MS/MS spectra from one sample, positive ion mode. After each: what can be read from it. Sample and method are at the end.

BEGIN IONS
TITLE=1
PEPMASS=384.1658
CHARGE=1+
99.0442 15 C5H7O2+
173.0962 15 C12H13O+
201.0914 14 C13H13O2+
215.1072 17 C14H15O2+
227.1069 15 C15H15O2+
229.0868 14
229.1227 14 C15H17O2+
243.1023 25 C15H15O3+
257.1179 19 C16H17O3+
261.1127 17 C15H17O4+
271.0968 22 C16H15O4+
275.1279 17 C16H19O4+
285.1124 23 C17H17O4+ (loss of CH9NO4)
289.1080 25 C16H17O5+ (loss of C2H9NO3)
303.1230 41 C17H19O5+ (loss of CH7NO3)
307.1225 16
317.1029 20 C17H17O6+ (loss of CH9NO2)
321.1339 38 C17H21O6+ (loss of CH5NO2)
331.1176 47 C18H19O6+ (loss of 2 H2O + NH3)
331.1548 26
334.1296 16 C17H20NO6+ (loss of CH6O2)
335.1168 29
349.1290 100 C18H21O7+ (loss of H2O + NH3)
349.1660 26
352.1411 19
366.1560 21 C18H24NO7+ (loss of H2O)
367.1393 86 C18H23O8+ (loss of NH3)
384.1647 32 C18H26NO8+ precursor
END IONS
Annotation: Composition C18H26NO8+; not identified further. Retention 4.0 min.

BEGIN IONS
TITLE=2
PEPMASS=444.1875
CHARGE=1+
215.1073 22 C14H15O2+
241.1225 23 C16H17O2+
243.1019 26 C15H15O3+
257.1177 27
285.1127 34 C17H17O4+
289.1076 24
299.1281 27 C18H19O4+
303.1233 34 C17H19O5+
313.1074 31 C18H17O5+
317.1025 27 C17H17O6+
317.1395 25 C18H21O5+
331.1183 51 C18H19O6+
335.1137 24 C17H19O7+
345.1336 49 C19H21O6+ (loss of CH9NO4)
349.0920 23 C17H17O8+ (loss of C3H13NO2)
349.1294 41 C18H21O7+ (loss of C2H9NO3)
359.1132 32 C19H19O7+ (loss of CH11NO3)
363.1069 31 C18H19O8+ (loss of C2H11NO2)
363.1448 62 C19H23O7+ (loss of CH7NO3)
373.1285 39 C20H21O7+ (loss of H9NO3)
377.1237 47 C19H21O8+ (loss of CH9NO2)
381.1104 23
381.1602 29
391.1391 76 C20H23O8+ (loss of 2 H2O + NH3)
395.1383 27
409.1093 35
409.1504 100 C20H25O9+ (loss of H2O + NH3)
427.1672 32
END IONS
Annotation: Ion C20H30NO10+, likely [M+NH4]+ of C20H26O10; structure open. Retention 4.0 min.

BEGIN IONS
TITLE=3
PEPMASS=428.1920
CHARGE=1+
85.0286 13 C4H5O2+
97.0649 13 C6H9O+
99.0442 41 C5H7O2+
101.0599 100 C5H9O2+
111.0442 13 C6H7O2+
113.0235 16 C5H5O3+
127.0393 17 C6H7O3+
129.0912 35 C7H13O2+
143.0706 15 C7H11O3+
155.0341 16 C7H7O4+
157.0863 12 C8H13O3+
175.0968 15 C8H15O4+
187.0603 13 C8H11O5+
239.0547 15 C11H11O6+
273.1130 12
315.1233 16 C18H19O5+
329.1396 14 C19H21O5+ (loss of CH9NO4)
333.0981 11 C17H17O7+ (loss of C3H13NO2)
333.1348 11
347.1134 16 C18H19O7+ (loss of C2H11NO2)
347.1505 17
365.1242 13 C18H21O8+ (loss of C2H9NO)
375.1071 13
375.1453 27 C20H23O7+ (loss of 2 H2O + NH3)
393.1186 30
393.1566 30
411.1312 17
411.1796 12
END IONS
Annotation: Ion C20H30NO9+, likely [M+NH4]+ of C20H26O9; structure open. Retention 4.0 min.

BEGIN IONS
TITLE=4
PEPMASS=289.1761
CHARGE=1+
84.0446 33 C4H6NO+
86.0966 100 C5H12N+
116.0707 5 C5H10NO2+
144.0657 14 C6H10NO3+
146.1177 89 C7H16NO2+
183.1018 3
211.1442 4 C11H19N2O2+ (loss of C2H6O3)
212.1283 11 C11H18NO3+ (loss of C2H7NO2)
257.1283 4
271.1658 5 C13H23N2O4+ (loss of H2O)
272.1495 14 C13H22NO5+ (loss of NH3)
289.1763 7 C13H25N2O5+ precursor
END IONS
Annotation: Ion C13H25N2O5+, likely [M+H]+ of C13H24N2O5; structure open. Likely class: Carboxylic acids and derivatives. Retention 4.0 min.
Chance of each structure for C13H24N2O5 [M+H]+: 13% COC(=O)C(N)CCC(=O)NC(CC(C)C)C(=O)OC (in silico); 87% other

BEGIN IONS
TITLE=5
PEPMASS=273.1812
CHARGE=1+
96.0808 58 C6H10N+
97.0648 3
100.0757 11 C5H10NO+
111.0441 10 C6H7O2+
114.0914 100 C6H12NO+
128.0706 19 C6H10NO2+
129.0910 45 C7H13O2+
146.1176 15 C7H16NO2+
178.1227 16 C11H16NO+ (loss of C2H9NO3)
180.1384 9 C11H18NO+ (loss of C2H7NO3)
206.1177 60 C12H16NO2+ (loss of CH9NO2)
224.1283 87 C12H18NO3+ (loss of CH7NO)
228.1596 40 C12H22NO3+ (loss of CH3NO)
256.1544 89 C13H22NO4+ (loss of NH3)
273.1813 18 C13H25N2O4+ precursor
END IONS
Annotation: Ion C13H25N2O4+, likely [M+H]+ of C13H24N2O4; structure open. Likely class: Fatty Acyls. Retention 4.1 min.
Chance of each structure for C13H24N2O4 [M+H]+: 19% COC(=O)CCCCCNC(=O)CCCCC(N)=O (in silico); 81% other

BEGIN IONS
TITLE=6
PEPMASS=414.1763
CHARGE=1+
99.0442 21 C5H7O2+
127.0393 27 C6H7O3+
187.0602 26 C8H11O5+
215.1071 18 C14H15O2+
227.1072 24 C15H15O2+
241.1229 18 C16H17O2+
245.1176 18 C15H17O3+
255.1024 23 C16H15O3+
259.0964 23
273.1126 31 C16H17O4+
283.0968 19 C17H15O4+
287.1281 31 C17H19O4+
301.1075 37 C17H17O5+
315.1229 37 C18H19O5+ (loss of CH9NO4)
319.1186 33 C17H19O6+ (loss of C2H9NO3)
329.1023 23 C18H17O6+ (loss of CH11NO3)
333.1338 56 C18H21O6+ (loss of CH7NO3)
337.1295 19 C17H21O7+ (loss of C2H7NO2)
343.1173 20 C19H19O6+ (loss of H9NO3)
347.1137 35 C18H19O7+ (loss of CH9NO2)
351.1447 38 C18H23O7+ (loss of CH5NO2)
361.1287 65 C19H21O7+ (loss of 2 H2O + NH3)
361.1661 20
365.1265 32
379.1011 25
379.1396 100 C19H23O8+ (loss of H2O + NH3)
397.1516 55
414.1765 20 C19H28NO9+ precursor
END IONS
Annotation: Ion C19H28NO9+, likely [M+NH4]+ of C19H24O9; structure open. Retention 4.1 min.

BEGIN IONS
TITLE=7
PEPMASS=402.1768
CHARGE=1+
89.0599 86 C4H9O2+
103.0755 100 C5H11O2+
133.0861 58 C6H13O3+
147.1017 35 C7H15O3+
201.0911 13 C13H13O2+
215.1071 16 C14H15O2+
229.0866 14
243.1020 18 C15H15O3+
261.1126 19 C15H17O4+
271.0970 16 C16H15O4+
275.1280 15 C16H19O4+
289.1074 28 C16H17O5+
293.1025 13 C15H17O6+
303.1231 27 C17H19O5+ (loss of CH9NO4)
307.1179 25 C16H19O6+ (loss of C2H9NO3)
317.1024 17 C17H17O6+ (loss of CH11NO3)
321.0972 15 C16H17O7+ (loss of C2H11NO2)
321.1336 30 C17H21O6+ (loss of CH7NO3)
331.1178 16 C18H19O6+ (loss of H9NO3)
335.1131 24 C17H19O7+ (loss of CH9NO2)
339.1445 20 C17H23O7+ (loss of CH5NO2)
349.1287 43 C18H21O7+ (loss of 2 H2O + NH3)
353.1241 18 C17H21O8+ (loss of CH7NO)
367.1010 17
367.1395 56 C18H23O8+ (loss of H2O + NH3)
385.1504 23 C18H25O9+ (loss of NH3)
385.2425 20
402.1772 17 C18H28NO9+ precursor
END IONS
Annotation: Ion C18H28NO9+, likely [M+NH4]+ of C18H24O9; structure open. Retention 4.1 min.

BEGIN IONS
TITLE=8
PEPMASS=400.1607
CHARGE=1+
215.1073 26 C14H15O2+
227.1072 23 C15H15O2+
229.1222 20 C15H17O2+
231.1020 27 C14H15O3+
241.1229 20 C16H17O2+
245.1179 19 C15H17O3+
259.0965 31 C15H15O4+
259.1326 20 C16H19O3+
273.1123 33 C16H17O4+
277.1072 20 C15H17O5+
287.0915 27 C16H15O5+
287.1277 26 C17H19O4+
291.1229 21 C16H19O5+
301.1069 37 C17H17O5+ (loss of CH9NO4)
301.1435 27
305.1023 36 C16H17O6+ (loss of C2H9NO3)
319.1178 51 C17H19O6+ (loss of CH7NO3)
319.1542 24
323.1138 23 C16H19O7+ (loss of C2H7NO2)
329.1385 25
333.0972 28 C17H17O7+ (loss of CH9NO2)
337.1284 43 C17H21O7+ (loss of CH5NO2)
347.1121 48 C18H19O7+ (loss of 2 H2O + NH3)
347.1494 47
351.1081 32 C17H19O8+ (loss of CH7NO)
365.1232 100 C18H21O8+ (loss of H2O + NH3)
365.1608 45
383.1346 65 C18H23O9+ (loss of NH3)
END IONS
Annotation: Ion C18H26NO9+, likely [M+NH4]+ of C18H22O9; structure open. Retention 4.1 min.

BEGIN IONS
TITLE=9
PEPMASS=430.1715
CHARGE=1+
243.1020 30
245.1174 24 C15H17O3+
257.1176 23 C16H17O3+
261.1127 22 C15H17O4+
271.0968 31 C16H15O4+
285.1124 29 C17H17O4+
289.1076 38 C16H17O5+
299.0919 23 C17H15O5+
299.1282 22 C18H19O4+
303.1231 35 C17H19O5+
317.1023 43 C17H17O6+
317.1389 24 C18H21O5+
321.1338 23 C17H21O6+
331.1179 43 C18H19O6+ (loss of CH9NO4)
331.1548 25
335.1129 43 C17H19O7+ (loss of C2H9NO3)
349.1286 64 C18H21O7+ (loss of CH7NO3)
349.1660 22
359.1118 23
359.1497 26
363.1077 46 C18H19O8+ (loss of CH9NO2)
367.1390 42 C18H23O8+ (loss of CH5NO2)
377.1231 68 C19H21O8+ (loss of 2 H2O + NH3)
377.1616 36
381.1167 34
395.1342 100 C19H23O9+ (loss of H2O + NH3)
395.1724 26
413.1398 37
END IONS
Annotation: Ion C19H28NO10+, likely [M+NH4]+ of C19H24O10; structure open. Retention 4.1 min.

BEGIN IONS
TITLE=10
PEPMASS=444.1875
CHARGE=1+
97.0286 50 C5H5O2+
111.0444 29 C6H7O2+
141.0549 27 C7H9O3+
173.0810 50 C8H13O4+
243.1021 34 C15H15O3+
257.1173 28
271.0968 35
285.1125 37 C17H17O4+
289.1077 27
303.1233 35 C17H19O5+
313.1072 30 C18H17O5+
317.1023 33 C17H17O6+
317.1389 31 C18H21O5+
331.1182 55 C18H19O6+
345.1336 47 C19H21O6+ (loss of CH9NO4)
349.1288 42 C18H21O7+ (loss of C2H9NO3)
359.1129 41 C19H19O7+ (loss of CH11NO3)
363.1067 29 C18H19O8+ (loss of C2H11NO2)
363.1445 60 C19H23O7+ (loss of CH7NO3)
373.1266 36
377.1256 47
381.1561 29
391.1396 84 C20H23O8+ (loss of 2 H2O + NH3)
395.1366 34
409.1093 30
409.1501 100 C20H25O9+ (loss of H2O + NH3)
427.1681 33
444.1867 35 C20H30NO10+ precursor
END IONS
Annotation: Ion C20H30NO10+, likely [M+NH4]+ of C20H26O10; structure open. Retention 4.1 min.

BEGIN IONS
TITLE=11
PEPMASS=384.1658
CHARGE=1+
201.0914 15 C13H13O2+
215.1071 23 C14H15O2+
229.0870 15
229.1226 17 C15H17O2+
243.1020 24 C15H15O3+
257.1178 23 C16H17O3+
261.1128 21 C15H17O4+
271.0971 27 C16H15O4+
275.1283 19 C16H19O4+
285.1124 24 C17H17O4+ (loss of CH9NO4)
285.1487 17
289.1081 30 C16H17O5+ (loss of C2H9NO3)
303.1230 48 C17H19O5+ (loss of CH7NO3)
303.1595 17
306.1350 15
307.1213 16
317.1040 17
321.1345 39 C17H21O6+ (loss of CH5NO2)
331.1180 43 C18H19O6+ (loss of 2 H2O + NH3)
331.1548 27
334.1293 19 C17H20NO6+ (loss of CH6O2)
335.1169 26
349.1295 100 C18H21O7+ (loss of H2O + NH3)
349.1662 33
352.1422 24
366.1546 22 C18H24NO7+ (loss of H2O)
367.1393 90 C18H23O8+ (loss of NH3)
384.1658 38 C18H26NO8+ precursor
END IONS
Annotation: Composition C18H26NO8+; not identified further. Retention 4.1 min.

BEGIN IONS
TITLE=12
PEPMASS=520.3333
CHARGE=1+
87.0443 10 C4H7O2+
89.0599 100 C4H9O2+
131.0706 4 C6H11O3+
133.0861 68 C6H13O3+
177.1124 16 C8H17O4+
221.1390 3 C10H21O5+
503.3073 9 C22H47O12+ (loss of NH3)
END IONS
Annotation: [M+NH4]+, C22H46O12, OCCOCCOCCOCCOCCOCCOCCOCCOCCOCCOCCO, undecaethylene glycol [level 2]. Compound class: Organic oxygen compounds > Organooxygen compounds. Retention 4.1 min.

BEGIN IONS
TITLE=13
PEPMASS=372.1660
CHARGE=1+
89.0599 33 C4H9O2+
114.0551 19
130.0865 36
133.0862 23 C6H13O3+
189.0912 21 C12H13O2+
196.1335 65 C11H18NO2+
203.1068 21 C13H15O2+
210.1489 21 C12H20NO2+
217.0864 19
228.1598 22 C12H22NO3+
231.1017 34 C14H15O3+
245.1177 24 C15H17O3+
249.1126 17 C14H17O4+
259.0970 31 C15H15O4+
273.1127 29 C16H17O4+ (loss of CH9NO4)
277.1075 38 C15H17O5+ (loss of C2H9NO3)
287.0919 19 C16H15O5+ (loss of CH11NO3)
291.1230 45 C16H19O5+ (loss of CH7NO3)
295.1189 20 C15H19O6+ (loss of C2H7NO2)
305.1028 30 C16H17O6+ (loss of CH9NO2)
309.1337 36 C16H21O6+ (loss of CH5NO2)
319.1177 53 C17H19O6+ (loss of 2 H2O + NH3)
319.1544 25
323.1129 32 C16H19O7+ (loss of CH7NO)
323.1961 23
337.1287 100 C17H21O7+ (loss of H2O + NH3)
337.1657 22
355.1400 61 C17H23O8+ (loss of NH3)
END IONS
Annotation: Composition C17H26NO8+; not identified further. Retention 4.2 min.

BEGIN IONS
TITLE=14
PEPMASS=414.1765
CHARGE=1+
185.0960 18 C13H13O+
213.0918 17 C14H13O2+
215.1072 19 C14H15O2+
227.1069 23 C15H15O2+
229.1226 17 C15H17O2+
231.1017 23 C14H15O3+
241.1224 17 C16H17O2+
245.1174 19 C15H17O3+
255.1020 24 C16H15O3+
259.0968 24
269.1175 18 C17H17O3+
273.1123 32 C16H17O4+
287.1279 27 C17H19O4+
301.1073 41 C17H17O5+
315.1229 36 C18H19O5+ (loss of CH9NO4)
319.1183 36 C17H19O6+ (loss of C2H9NO3)
329.1025 22 C18H17O6+ (loss of CH11NO3)
333.1336 55 C18H21O6+ (loss of CH7NO3)
343.1177 20 C19H19O6+ (loss of H9NO3)
347.1134 35 C18H19O7+ (loss of CH9NO2)
351.1444 35 C18H23O7+ (loss of CH5NO2)
361.1285 65 C19H21O7+ (loss of 2 H2O + NH3)
361.1658 23
365.1252 35
379.1010 19
379.1396 100 C19H23O8+ (loss of H2O + NH3)
379.1773 19
397.1510 59
END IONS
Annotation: Ion C19H28NO9+, likely [M+NH4]+ of C19H24O9; structure open. Retention 4.2 min.

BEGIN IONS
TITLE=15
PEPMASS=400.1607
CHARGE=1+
215.1071 25 C14H15O2+
229.1225 21 C15H17O2+
231.1021 23 C14H15O3+
243.1017 21 C15H15O3+
259.0970 30 C15H15O4+
273.1127 30 C16H17O4+
277.1078 20 C15H17O5+
287.0918 34 C16H15O5+
287.1280 29 C17H19O4+
291.1232 23 C16H19O5+
301.1074 33 C17H17O5+ (loss of CH9NO4)
301.1440 29
305.1026 42 C16H17O6+ (loss of C2H9NO3)
305.1390 26 C17H21O5+ (loss of CH5NO4)
319.1180 55 C17H19O6+ (loss of CH7NO3)
319.1546 26
323.1143 23
329.1388 23
333.0974 32 C17H17O7+ (loss of CH9NO2)
333.1345 21
337.1288 47 C17H21O7+ (loss of CH5NO2)
347.1124 46 C18H19O7+ (loss of 2 H2O + NH3)
347.1498 54
351.1087 35 C17H19O8+ (loss of CH7NO)
365.1234 100 C18H21O8+ (loss of H2O + NH3)
365.1609 57
383.1346 65 C18H23O9+ (loss of NH3)
383.1724 22
END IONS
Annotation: Ion C18H26NO9+, likely [M+NH4]+ of C18H22O9; structure open. Retention 4.2 min.

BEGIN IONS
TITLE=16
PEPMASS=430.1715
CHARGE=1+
113.0599 96 C6H9O2+
215.1074 27 C14H15O2+
229.0868 24 C14H13O3+
243.1021 32
257.1175 25 C16H17O3+
271.0970 35 C16H15O4+
275.0920 27
285.1122 29 C17H17O4+
289.1076 47 C16H17O5+
299.0919 26 C17H15O5+
299.1279 24 C18H19O4+
303.1232 36 C17H19O5+
317.1025 48 C17H17O6+
317.1391 25 C18H21O5+
331.1180 39 C18H19O6+ (loss of CH9NO4)
331.1545 27
335.1132 49 C17H19O7+ (loss of C2H9NO3)
345.0972 26 C18H17O7+ (loss of CH11NO3)
349.1287 62 C18H21O7+ (loss of CH7NO3)
359.1500 27
363.1077 47 C18H19O8+ (loss of CH9NO2)
367.1396 44 C18H23O8+ (loss of CH5NO2)
377.1232 61 C19H21O8+ (loss of 2 H2O + NH3)
377.1612 43
381.1156 36
395.1344 100 C19H23O9+ (loss of H2O + NH3)
395.1722 29
413.1411 41
END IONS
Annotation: Ion C19H28NO10+, likely [M+NH4]+ of C19H24O10; structure open. Retention 4.2 min.

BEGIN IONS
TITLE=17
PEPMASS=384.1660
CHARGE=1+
157.1016 17 C12H13+
173.0963 15 C12H13O+
201.0910 17 C13H13O2+
215.1074 20 C14H15O2+
229.1224 15 C15H17O2+
243.1019 25 C15H15O3+
257.1181 17 C16H17O3+
261.1132 15 C15H17O4+
271.0970 24 C16H15O4+
275.1281 17 C16H19O4+
285.1126 21 C17H17O4+ (loss of CH9NO4)
285.1487 16
289.1078 25 C16H17O5+ (loss of C2H9NO3)
303.1231 46 C17H19O5+ (loss of CH7NO3)
303.1596 16
306.1341 18 C16H20NO5+ (loss of C2H6O3)
307.1213 17
317.1029 21 C17H17O6+ (loss of CH9NO2)
321.1347 39
331.1181 47 C18H19O6+ (loss of 2 H2O + NH3)
331.1548 30
335.1159 27
349.1291 100 C18H21O7+ (loss of H2O + NH3)
349.1662 29
352.1426 21
366.1554 25 C18H24NO7+ (loss of H2O)
367.1414 89
384.1662 33 C18H26NO8+ precursor
END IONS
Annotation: Composition C18H26NO8+; not identified further. Retention 4.2 min.

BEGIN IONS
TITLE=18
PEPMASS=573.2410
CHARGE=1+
84.0446 37 C4H6NO+
116.0708 6 C5H10NO2+
122.0602 22 C7H8NO+
144.0657 100 C6H10NO3+
150.0552 47 C8H8NO2+
161.0922 7 C6H13N2O3+
182.0814 69 C9H12NO3+
195.0769 4 C9H11N2O3+
209.0924 15 C10H13N2O3+
210.0763 26 C10H12NO4+
227.1029 24 C10H15N2O4+
237.0878 4
255.0979 10 C11H15N2O5+
269.1136 38 C12H17N2O5+
270.0976 5 C12H16NO6+
287.1241 9 C12H19N2O6+
293.1137 4
353.1349 6 C16H21N2O7+
370.1615 5 C16H24N3O7+
430.1828 3
436.1717 4
464.1677 4
481.1935 10 C21H29N4O9+ (loss of C3H8O3)
496.1935 4
513.2198 12 C22H33N4O10+ (loss of C2H4O2)
541.2137 4 C23H33N4O11+ (loss of CH4O)
END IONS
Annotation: Composition C24H37N4O12+; not identified further. Likely class: Carboxylic acids and derivatives. Retention 4.2 min.

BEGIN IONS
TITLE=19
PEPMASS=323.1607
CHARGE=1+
84.0446 18
120.0809 100 C8H10N+
121.0649 7 C8H9O+
131.0493 4 C9H7O+
144.0657 7 C6H10NO3+
163.0755 5 C10H11O2+
180.1021 57 C10H14NO2+
186.0915 4
246.1128 6
291.1338 4
306.1338 7
323.1601 11 C16H23N2O5+ precursor
END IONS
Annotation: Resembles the [M+H]+ spectrum of 3-amino-4-((1-methoxy-1-oxo-3-phenylpropan-2-yl)amino)-2-oxobutanoic acid pentanoyl chloride (CCCCC(=O)NC(CNC(Cc1ccccc1)C(=O)OC)C(=O)C(=O)O, m/z 379.1864); the precursor differs by -C3H4O. Ion C16H23N2O5+, neutral C16H22N2O5. The scaffold is a hypothesis. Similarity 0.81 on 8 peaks. Retention 4.2 min.

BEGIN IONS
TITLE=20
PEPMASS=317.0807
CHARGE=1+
112.0217 12 C5H6NS+
140.0167 54 C6H6NOS+
172.0430 43 C7H10NO2S+
197.0383 4 C8H9N2O2S+
200.0379 100 C8H10NO3S+
225.0333 6 C9H9N2O3S+ (loss of C3H8O3)
228.0329 23 C9H10NO4S+ (loss of C3H7NO2)
257.0595 45 C10H13N2O4S+ (loss of C2H4O2)
285.0549 10 C11H13N2O5S+ (loss of CH4O)
317.0804 4 C12H17N2O6S+ precursor
END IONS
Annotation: Ion C12H17N2O6S+, likely [M+H]+ of C12H16N2O6S; structure open. Likely class: Carboxylic acids and derivatives. Retention 4.2 min.
Chance of each structure for C12H16N2O6S [M+H]+: 11% COC(=O)CNC(=O)C1CSC2(C(=O)OC)CCC(=O)N12 (in silico); 89% other

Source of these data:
Source given for the study: Ocean Environmental Samples
Acquired on: Q Exactive
Study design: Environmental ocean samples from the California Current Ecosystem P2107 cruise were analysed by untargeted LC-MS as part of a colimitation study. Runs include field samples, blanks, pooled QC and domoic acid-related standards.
Method: Q Exactive
Dataset: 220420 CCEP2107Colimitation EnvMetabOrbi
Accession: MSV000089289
